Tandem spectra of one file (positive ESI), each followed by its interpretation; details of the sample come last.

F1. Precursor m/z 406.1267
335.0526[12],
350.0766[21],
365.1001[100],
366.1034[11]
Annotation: The ion is C21H21NNaO6+. This ion alone may not settle the call. Eluted at 466 s.
Annotated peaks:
- 335.0526 = C17H12NaO6+ loss of C4H9N
- 350.0766 = C18H15NaO6+•
- 365.1001 = C19H18NaO6+ loss of C2H3N

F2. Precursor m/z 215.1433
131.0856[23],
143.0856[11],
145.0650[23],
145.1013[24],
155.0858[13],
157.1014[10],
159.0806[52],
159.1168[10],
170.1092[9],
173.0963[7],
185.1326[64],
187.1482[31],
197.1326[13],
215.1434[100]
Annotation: The ion is C15H19O+. Eluted at 468 s.
Annotated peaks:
- 131.0856 = C10H11+ loss of C5H8O
- 143.0856 = C11H11+ loss of C4H8O
- 145.0650 = C10H9O+ loss of C5H10
- 145.1013 = C11H13+ loss of C4H6O
- 155.0858 = C12H11+ loss of C3H8O
- 157.1014 = C12H13+ loss of C3H6O
- 159.0806 = C11H11O+ loss of C4H8
- 159.1168 = C12H15+ loss of C3H4O
- 170.1092 = C13H14+•
- 173.0963 = C12H13O+ loss of C3H6
- 185.1326 = C14H17+ loss of CH2O
- 187.1482 = C14H19+ loss of CO
- 197.1326 = C15H17+ loss of H2O
- 215.1434 = precursor

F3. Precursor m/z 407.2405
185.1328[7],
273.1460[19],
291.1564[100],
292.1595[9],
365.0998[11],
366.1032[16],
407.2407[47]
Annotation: Neutral formula C21H36O6 ([M+Na]+); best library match [4,5-dihydroxy-3,4-bis(hydroxymethyl)-4a,8,8-trimethyl-5,6,7,8a-tetrahydro-1H-naphthalen-1-yl] hexanoate, SMILES CCCCCC(=O)OC1C=C(CO)C(O)(CO)C2(C)C(O)CCC(C)(C)C12. Class: Fatty Acyls. Eluted at 468 s.
Annotated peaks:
- 185.1328 = C14H17+
- 273.1460 = C15H22NaO3+
- 291.1564 = C15H24NaO4+
- 407.2407 = precursor

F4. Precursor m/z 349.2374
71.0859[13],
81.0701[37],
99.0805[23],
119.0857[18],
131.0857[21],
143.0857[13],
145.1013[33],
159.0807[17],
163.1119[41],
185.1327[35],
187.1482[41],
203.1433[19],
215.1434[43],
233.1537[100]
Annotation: The ion is C21H33O4+. Eluted at 469 s.
Annotated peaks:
- 71.0859 = C5H11+
- 81.0701 = C6H9+
- 99.0805 = C6H11O+
- 119.0857 = C9H11+
- 131.0857 = C10H11+
- 143.0857 = C11H11+
- 145.1013 = C11H13+
- 159.0807 = C11H11O+
- 163.1119 = C11H15O+
- 185.1327 = C14H17+
- 187.1482 = C14H19+
- 203.1433 = C14H19O+
- 215.1434 = C15H19O+
- 233.1537 = C15H21O2+

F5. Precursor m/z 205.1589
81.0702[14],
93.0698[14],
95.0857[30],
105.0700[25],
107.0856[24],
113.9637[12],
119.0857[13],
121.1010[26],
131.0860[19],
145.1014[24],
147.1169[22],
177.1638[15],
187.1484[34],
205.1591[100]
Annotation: The ion is C14H21O+. Eluted at 469 s.
Annotated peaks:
- 81.0702 = C6H9+
- 93.0698 = C7H9+
- 95.0857 = C7H11+
- 105.0700 = C8H9+
- 107.0856 = C8H11+ loss of C6H10O
- 119.0857 = C9H11+ loss of C5H10O
- 121.1010 = C9H13+ loss of C5H8O
- 131.0860 = C10H11+ loss of C4H10O
- 145.1014 = C11H13+ loss of C3H8O
- 147.1169 = C11H15+ loss of C3H6O
- 177.1638 = C13H21+ loss of CO
- 187.1484 = C14H19+ loss of H2O
- 205.1591 = precursor

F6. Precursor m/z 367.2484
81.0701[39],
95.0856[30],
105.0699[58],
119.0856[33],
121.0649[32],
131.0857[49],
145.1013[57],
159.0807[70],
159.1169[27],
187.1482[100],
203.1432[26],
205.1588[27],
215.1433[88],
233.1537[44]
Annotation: C21H35O5+; most likely C21H34O5 as [M+H]+. No structure assigned. Class: Fatty Acyls. Eluted at 470 s.
Candidates, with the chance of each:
- Nanangenine F, CCCCCC(=O)OC1C=C(C)C(O)(C=O)C2(C)C(O)CCC(C)(C)C12 as [M+H]+ (21%)
- CCCCCC(=O)OC1C=C(CO)C(O)(CO)C2(C)C(O)CCC(C)(C)C12 as [M+H-H2O]+ (15%)
- CCCCCC(=O)OCC1(CO)CC(=CC=C(C(C)C)C(C)C)C(=O)O1 as [M+H]+ (4%)
- CCCCCC(=O)OC1C=C(CO)C(O)(C=O)C2(C)CCCC(C)(C)C12 as [M+H]+ (in silico) (4%)
- not listed (56%)
Annotated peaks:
- 81.0701 = C6H9+
- 95.0856 = C7H11+
- 105.0699 = C8H9+
- 119.0856 = C9H11+
- 121.0649 = C8H9O+
- 131.0857 = C10H11+
- 145.1013 = C11H13+
- 159.0807 = C11H11O+
- 159.1169 = C12H15+
- 187.1482 = C14H19+
- 203.1432 = C14H19O+
- 205.1588 = C14H21O+
- 233.1537 = C15H21O2+

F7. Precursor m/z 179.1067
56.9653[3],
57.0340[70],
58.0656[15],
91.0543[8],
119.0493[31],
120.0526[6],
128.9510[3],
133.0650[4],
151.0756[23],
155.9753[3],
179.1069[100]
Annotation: The ion is C11H15O2+. Eluted at 472 s.
Annotated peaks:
- 57.0340 = C3H5O+
- 91.0543 = C7H7+ loss of C4H8O2
- 119.0493 = C8H7O+ loss of C3H8O
- 133.0650 = C9H9O+ loss of C2H6O
- 151.0756 = C9H11O2+ loss of C2H4
- 179.1069 = precursor

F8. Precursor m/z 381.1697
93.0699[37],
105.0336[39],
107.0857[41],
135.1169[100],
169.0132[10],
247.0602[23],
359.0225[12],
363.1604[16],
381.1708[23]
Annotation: The ion is C23H25O5+. Class: Benzene and substituted derivatives. Eluted at 472 s.
Annotated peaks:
- 93.0699 = C7H9+
- 105.0336 = C7H5O+
- 107.0857 = C8H11+
- 135.1169 = C10H15+
- 169.0132 = C7H5O5+
- 247.0602 = C13H11O5+
- 363.1604 = C23H23O4+ loss of H2O
- 381.1708 = precursor

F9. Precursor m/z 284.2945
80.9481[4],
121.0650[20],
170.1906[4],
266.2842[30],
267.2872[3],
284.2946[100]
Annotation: C18H38NO+; most likely C18H37NO as [M+H]+. No structure assigned. Eluted at 473 s.
Candidates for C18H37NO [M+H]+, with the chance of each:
- CCCCCCCCCCCCC1CC(O)CC(C)N1 (in silico) (6%)
- 6-dodecyl-2-methylpiperidin-3-ol, CCCCCCCCCCCCC1CCC(O)C(C)N1 (5%)
- not listed (89%)
Annotated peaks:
- 170.1906 = C11H24N+
- 266.2842 = C18H36N+ loss of H2O
- 284.2946 = precursor

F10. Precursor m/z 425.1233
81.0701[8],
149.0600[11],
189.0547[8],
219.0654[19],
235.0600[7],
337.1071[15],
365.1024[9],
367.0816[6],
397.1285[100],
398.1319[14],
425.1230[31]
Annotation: Level 2: Villol | C23H22O9 | [M+H-H2O]+ | C=C(C)C1Cc2c(cc(O)c3c2OC2C(O)Oc4cc(OC)c(OC)cc4C2(O)C3=O)O1. Belongs to Phenylpropanoids and polyketides > Isoflavonoids. Eluted at 475 s.
Annotated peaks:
- 81.0701 = C6H9+
- 149.0600 = C9H9O2+
- 189.0547 = C11H9O3+
- 219.0654 = C12H11O4+
- 235.0600 = C12H11O5+
- 337.1071 = C20H17O5+ loss of C3H4O3
- 365.1024 = C21H17O6+ loss of C2H4O2
- 367.0816 = C20H15O7+ loss of C3H6O
- 397.1285 = C22H21O7+ loss of CO
- 425.1230 = precursor

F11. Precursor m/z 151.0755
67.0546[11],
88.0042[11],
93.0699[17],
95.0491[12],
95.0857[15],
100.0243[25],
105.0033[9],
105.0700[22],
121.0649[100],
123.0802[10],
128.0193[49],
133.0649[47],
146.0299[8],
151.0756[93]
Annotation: The ion is C9H11O2+. Eluted at 475 s.
Annotated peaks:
- 67.0546 = C5H7+ loss of C4H4O2
- 93.0699 = C7H9+ loss of C2H2O2
- 95.0491 = C6H7O+ loss of C3H4O
- 95.0857 = C7H11+ loss of C2O2
- 105.0700 = C8H9+ loss of CH2O2
- 121.0649 = C8H9O+ loss of CH2O
- 123.0802 = C8H11O+ loss of CO
- 133.0649 = C9H9O+ loss of H2O
- 151.0756 = precursor

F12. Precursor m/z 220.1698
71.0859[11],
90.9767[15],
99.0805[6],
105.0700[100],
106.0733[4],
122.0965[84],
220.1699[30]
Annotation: C14H22NO+; most likely C14H21NO as [M+H]+. No structure assigned. Class: Fatty Acyls. Eluted at 476 s.
Candidates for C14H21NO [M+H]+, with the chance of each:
- 3-methyl-N-(2-phenylethyl)pentanamide, CCC(C)CC(=O)NCCc1ccccc1 (13%)
- Phenylethylamide 219.2, CCCCCC(=O)NCCc1ccccc1 (9%)
- not listed (78%)
Annotated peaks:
- 71.0859 = C5H11+
- 99.0805 = C6H11O+
- 105.0700 = C8H9+
- 122.0965 = C8H12N+ loss of C6H10O
- 220.1699 = precursor

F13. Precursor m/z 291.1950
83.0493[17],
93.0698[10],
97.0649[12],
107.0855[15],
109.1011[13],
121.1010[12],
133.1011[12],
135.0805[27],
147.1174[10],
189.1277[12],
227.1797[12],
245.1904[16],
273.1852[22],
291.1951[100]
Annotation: The ion is C18H27O3+. Eluted at 479 s.
Candidates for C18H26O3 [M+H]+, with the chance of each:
- 15,16-bisnor-13-oxo-8(17),11Elabdadien-19-oic acid, C=C1CCC2C(C)(C(=O)O)CCCC2(C)C1C=CC(C)=O (10%)
- not listed (90%)
Annotated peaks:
- 83.0493 = C5H7O+
- 93.0698 = C7H9+
- 97.0649 = C6H9O+
- 107.0855 = C8H11+
- 109.1011 = C8H13+
- 121.1010 = C9H13+
- 133.1011 = C10H13+
- 135.0805 = C9H11O+
- 147.1174 = C11H15+
- 189.1277 = C13H17O+
- 227.1797 = C17H23+ loss of CH2O2 + H2O
- 245.1904 = C17H25O+ loss of CH2O2
- 273.1852 = C18H25O2+ loss of H2O
- 291.1951 = precursor

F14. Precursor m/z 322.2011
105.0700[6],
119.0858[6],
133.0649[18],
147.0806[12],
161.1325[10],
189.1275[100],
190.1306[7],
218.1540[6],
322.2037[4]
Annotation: The ion is C18H28NO4+. Eluted at 480 s.
Annotated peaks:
- 105.0700 = C8H9+
- 119.0858 = C9H11+
- 133.0649 = C9H9O+
- 147.0806 = C10H11O+
- 161.1325 = C12H17+
- 189.1275 = C13H17O+
- 218.1540 = C14H20NO+
- 322.2037 = precursor

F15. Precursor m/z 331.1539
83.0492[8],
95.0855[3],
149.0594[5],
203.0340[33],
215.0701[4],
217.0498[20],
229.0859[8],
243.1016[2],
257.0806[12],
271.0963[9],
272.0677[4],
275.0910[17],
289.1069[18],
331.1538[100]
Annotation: C19H23O5+; most likely C19H22O5 as [M+H]+. No structure assigned. Class: Coumarins and derivatives. Eluted at 480 s.
Annotated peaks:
- 83.0492 = C5H7O+
- 95.0855 = C7H11+
- 149.0594 = C9H9O2+
- 203.0340 = C11H7O4+
- 215.0701 = C13H11O3+
- 217.0498 = C12H9O4+
- 229.0859 = C14H13O3+
- 243.1016 = C15H15O3+ loss of C4H8O2
- 257.0806 = C15H13O4+ loss of C4H10O
- 271.0963 = C16H15O4+ loss of C3H8O
- 275.0910 = C15H15O5+ loss of C4H8
- 289.1069 = C16H17O5+ loss of C3H6
- 331.1538 = precursor

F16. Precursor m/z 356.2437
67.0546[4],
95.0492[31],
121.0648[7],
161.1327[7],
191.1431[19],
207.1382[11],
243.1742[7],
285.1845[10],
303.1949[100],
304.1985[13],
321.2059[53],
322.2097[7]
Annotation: The ion is C19H34NO5+. Eluted at 483 s.
Annotated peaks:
- 67.0546 = C5H7+
- 95.0492 = C6H7O+
- 121.0648 = C8H9O+
- 161.1327 = C12H17+
- 191.1431 = C13H19O+
- 207.1382 = C13H19O2+
- 243.1742 = C17H23O+
- 285.1845 = C19H25O2+ loss of H9NO3
- 303.1949 = C19H27O3+ loss of 2 H2O + NH3
- 321.2059 = C19H29O4+ loss of H2O + NH3

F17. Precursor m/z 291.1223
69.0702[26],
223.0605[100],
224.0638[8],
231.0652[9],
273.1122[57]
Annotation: C16H19O5+; most likely C16H18O5 as [M+H]+. No structure assigned. Eluted at 487 s.
Annotated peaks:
- 69.0702 = C5H9+
- 223.0605 = C11H11O5+ loss of C5H8
- 231.0652 = C13H11O4+ loss of C3H8O
- 273.1122 = C16H17O4+ loss of H2O

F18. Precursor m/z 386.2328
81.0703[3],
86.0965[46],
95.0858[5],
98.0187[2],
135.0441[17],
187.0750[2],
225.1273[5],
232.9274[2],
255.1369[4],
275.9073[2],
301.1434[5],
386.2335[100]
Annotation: Ion formula probably C23H32NO4+. Eluted at 487 s.
Annotated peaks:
- 81.0703 = C6H9+
- 86.0965 = C5H12N+
- 95.0858 = C7H11+
- 135.0441 = C8H7O2+
- 187.0750 = C12H11O2+
- 225.1273 = C16H17O+
- 301.1434 = C18H21O4+ loss of C5H11N
- 386.2335 = precursor

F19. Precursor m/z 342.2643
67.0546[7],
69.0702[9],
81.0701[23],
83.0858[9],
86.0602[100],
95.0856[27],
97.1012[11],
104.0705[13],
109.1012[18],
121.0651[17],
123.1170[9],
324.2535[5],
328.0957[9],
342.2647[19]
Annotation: Ion formula probably C19H36NO4+. Eluted at 488 s.
Annotated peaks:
- 67.0546 = C5H7+
- 69.0702 = C5H9+
- 81.0701 = C6H9+
- 83.0858 = C6H11+
- 86.0602 = C4H8NO+
- 95.0856 = C7H11+
- 97.1012 = C7H13+
- 104.0705 = C4H10NO2+
- 109.1012 = C8H13+
- 121.0651 = C8H9O+
- 123.1170 = C9H15+
- 324.2535 = C19H34NO3+ loss of H2O
- 342.2647 = precursor

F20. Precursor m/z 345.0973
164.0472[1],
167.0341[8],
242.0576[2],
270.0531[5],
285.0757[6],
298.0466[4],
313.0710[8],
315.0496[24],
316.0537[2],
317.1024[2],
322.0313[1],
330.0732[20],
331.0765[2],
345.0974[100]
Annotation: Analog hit: malvidin | COc1cc(-c2[o+]c3cc(O)cc(O)c3cc2O)cc(OC)c1O | [M]+ | delta +14.0157 | +CH2. That gives C18H17O7+. The link is tentative. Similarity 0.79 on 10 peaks. Eluted at 489 s.
Annotated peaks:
- 242.0576 = C14H10O4+•
- 270.0531 = C15H10O5+•
- 285.0757 = C16H13O5+ loss of C2H4O2
- 298.0466 = C16H10O6+•
- 313.0710 = C17H13O6+ loss of CH4O
- 315.0496 = C16H11O7+ loss of C2H6
- 330.0732 = C17H14O7+•
- 345.0974 = precursor

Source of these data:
Acquired on: Q-Exactive plus
Preparation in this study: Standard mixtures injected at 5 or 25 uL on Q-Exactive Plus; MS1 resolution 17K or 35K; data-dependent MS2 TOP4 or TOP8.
Material: NIH standard mixture
Dose: concentration level 1
Run type: standard
Method: MS1 resolution 35K, TOP4
Title: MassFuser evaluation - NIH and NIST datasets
